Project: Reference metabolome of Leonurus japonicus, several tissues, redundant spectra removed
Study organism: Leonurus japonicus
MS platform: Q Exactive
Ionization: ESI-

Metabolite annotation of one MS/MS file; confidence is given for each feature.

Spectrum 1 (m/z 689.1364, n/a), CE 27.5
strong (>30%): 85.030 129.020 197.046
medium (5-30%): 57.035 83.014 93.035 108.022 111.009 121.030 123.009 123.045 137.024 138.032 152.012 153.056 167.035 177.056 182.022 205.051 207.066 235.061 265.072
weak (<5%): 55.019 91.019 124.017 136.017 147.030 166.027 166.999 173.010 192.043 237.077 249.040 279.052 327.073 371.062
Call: Best formula C31H30O18 as [M-H]-; not identified further.

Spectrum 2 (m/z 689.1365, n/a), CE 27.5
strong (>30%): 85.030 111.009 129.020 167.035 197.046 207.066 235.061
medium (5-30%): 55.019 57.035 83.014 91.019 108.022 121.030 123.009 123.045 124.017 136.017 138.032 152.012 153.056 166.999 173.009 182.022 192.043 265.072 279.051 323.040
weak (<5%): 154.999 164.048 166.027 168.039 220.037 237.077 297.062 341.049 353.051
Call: Ion C31H29O18-; neutral C31H30O18, RDBE 17; structure open.

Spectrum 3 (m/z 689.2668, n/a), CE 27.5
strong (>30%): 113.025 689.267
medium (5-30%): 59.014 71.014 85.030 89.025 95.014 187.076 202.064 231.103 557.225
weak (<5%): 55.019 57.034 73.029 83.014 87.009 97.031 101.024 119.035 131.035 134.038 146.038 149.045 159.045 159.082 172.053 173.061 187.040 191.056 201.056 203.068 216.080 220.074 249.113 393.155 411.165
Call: Tentative composition C31H45O17-. (p = 0.84)

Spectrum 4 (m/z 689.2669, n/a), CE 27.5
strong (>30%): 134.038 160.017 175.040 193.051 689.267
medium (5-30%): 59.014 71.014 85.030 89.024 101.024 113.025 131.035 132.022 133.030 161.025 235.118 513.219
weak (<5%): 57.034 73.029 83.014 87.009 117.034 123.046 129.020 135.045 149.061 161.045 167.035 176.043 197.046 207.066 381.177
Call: Ion C31H45O17-, likely [M-H]- of C31H46O17; structure open. (p = 0.80)

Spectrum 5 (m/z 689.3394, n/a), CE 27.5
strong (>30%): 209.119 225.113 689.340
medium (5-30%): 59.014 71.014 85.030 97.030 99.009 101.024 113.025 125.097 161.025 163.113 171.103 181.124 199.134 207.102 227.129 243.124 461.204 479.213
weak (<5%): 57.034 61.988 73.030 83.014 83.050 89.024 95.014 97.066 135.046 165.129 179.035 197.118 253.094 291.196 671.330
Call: Ion formula C33H53O15-; adduct and structure open. (p = 0.95)

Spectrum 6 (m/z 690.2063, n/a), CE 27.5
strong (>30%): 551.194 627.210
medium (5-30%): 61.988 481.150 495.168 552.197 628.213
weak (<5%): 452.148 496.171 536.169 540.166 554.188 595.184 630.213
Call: No annotation.

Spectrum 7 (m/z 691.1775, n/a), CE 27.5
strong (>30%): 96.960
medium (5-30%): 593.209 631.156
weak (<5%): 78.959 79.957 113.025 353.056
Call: Unknown.

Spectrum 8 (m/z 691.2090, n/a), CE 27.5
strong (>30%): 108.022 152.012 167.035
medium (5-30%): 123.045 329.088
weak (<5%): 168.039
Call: Ion formula C29H39O19-; adduct and structure open. (p = 0.95)

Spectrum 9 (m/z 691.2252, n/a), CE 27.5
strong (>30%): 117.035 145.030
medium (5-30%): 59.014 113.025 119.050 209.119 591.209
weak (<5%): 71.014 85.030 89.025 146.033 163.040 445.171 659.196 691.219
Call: Ion C33H39O16-, likely [M-H]- of C33H40O16; structure open. (p = 0.92)

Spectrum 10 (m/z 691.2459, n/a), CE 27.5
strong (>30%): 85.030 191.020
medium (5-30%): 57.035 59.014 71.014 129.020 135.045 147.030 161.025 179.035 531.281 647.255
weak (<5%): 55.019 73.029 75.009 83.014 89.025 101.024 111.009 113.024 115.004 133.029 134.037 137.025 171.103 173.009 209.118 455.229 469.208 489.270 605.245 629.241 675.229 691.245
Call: Tentative composition C30H43O18-. (p = 0.70)

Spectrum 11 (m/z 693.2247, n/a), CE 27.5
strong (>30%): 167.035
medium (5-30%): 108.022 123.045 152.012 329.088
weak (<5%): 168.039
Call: Level 4: C29H42O19 | [M-H]-.

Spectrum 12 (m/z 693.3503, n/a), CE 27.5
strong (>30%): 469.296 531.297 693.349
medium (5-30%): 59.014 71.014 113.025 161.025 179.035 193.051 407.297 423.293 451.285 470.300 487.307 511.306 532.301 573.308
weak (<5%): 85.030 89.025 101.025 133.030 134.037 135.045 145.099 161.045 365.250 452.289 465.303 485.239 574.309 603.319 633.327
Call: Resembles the [M-H]- spectrum of Glucopyranose, 1-O-[(2alpha,3beta,5xi,9xi,18xi)-2,3,19,24-tetrahydroxy-24,28-dioxoolean-12-en-28-yl]- (CC1(C)CCC2(C(=O)OC3OC(CO)C(O)C(O)C3O)CCC3(C)C(=CCC4C5(C)CC(O)C(O)C(C)(C(=O)O)C5CCC43C)C2C1O, m/z 679.3699); the precursor differs by +O -H2. Ion C36H53O13-, neutral C36H54O13. Suggests CH2 oxidized to a carbonyl. The formula is firmer than the structure.

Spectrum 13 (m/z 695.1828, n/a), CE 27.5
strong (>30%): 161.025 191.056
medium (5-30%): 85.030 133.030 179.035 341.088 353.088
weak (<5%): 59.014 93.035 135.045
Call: Ion C31H35O18-, likely [M-H]- of C31H36O18; structure open. (p = 0.75)

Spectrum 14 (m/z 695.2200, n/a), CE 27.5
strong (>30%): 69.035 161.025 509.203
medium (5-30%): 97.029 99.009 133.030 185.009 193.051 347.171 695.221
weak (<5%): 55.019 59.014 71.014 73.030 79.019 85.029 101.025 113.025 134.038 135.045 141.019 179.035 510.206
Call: Tentative composition C32H39O17-. (p = 0.79)

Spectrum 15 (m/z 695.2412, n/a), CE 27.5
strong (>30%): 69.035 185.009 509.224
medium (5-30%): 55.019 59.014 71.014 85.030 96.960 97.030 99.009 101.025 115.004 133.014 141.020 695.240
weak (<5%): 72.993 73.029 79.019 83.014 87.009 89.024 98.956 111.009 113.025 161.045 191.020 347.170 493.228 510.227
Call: Precursor ion composition C29H43O19-; no structure assigned.

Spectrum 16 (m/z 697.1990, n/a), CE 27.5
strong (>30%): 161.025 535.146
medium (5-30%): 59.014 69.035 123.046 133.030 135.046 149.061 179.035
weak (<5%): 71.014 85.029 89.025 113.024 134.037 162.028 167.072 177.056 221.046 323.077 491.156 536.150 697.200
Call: Ion C31H37O18-, likely [M-H]- of C31H38O18; structure open. (p = 1.00)

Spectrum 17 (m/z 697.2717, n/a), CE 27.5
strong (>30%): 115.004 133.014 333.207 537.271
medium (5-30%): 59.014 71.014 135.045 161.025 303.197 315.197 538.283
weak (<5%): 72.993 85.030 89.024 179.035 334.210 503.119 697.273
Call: Tentative composition C33H45O16-. (p = 0.89)

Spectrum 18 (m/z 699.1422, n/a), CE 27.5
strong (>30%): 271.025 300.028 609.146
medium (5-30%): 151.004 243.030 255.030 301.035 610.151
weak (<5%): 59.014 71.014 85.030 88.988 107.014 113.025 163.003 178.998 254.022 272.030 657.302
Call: Ion C29H31O20-, likely [M+HCOO]- of C28H30O18; structure open. Likely class: Flavonoids. (p = 0.92)
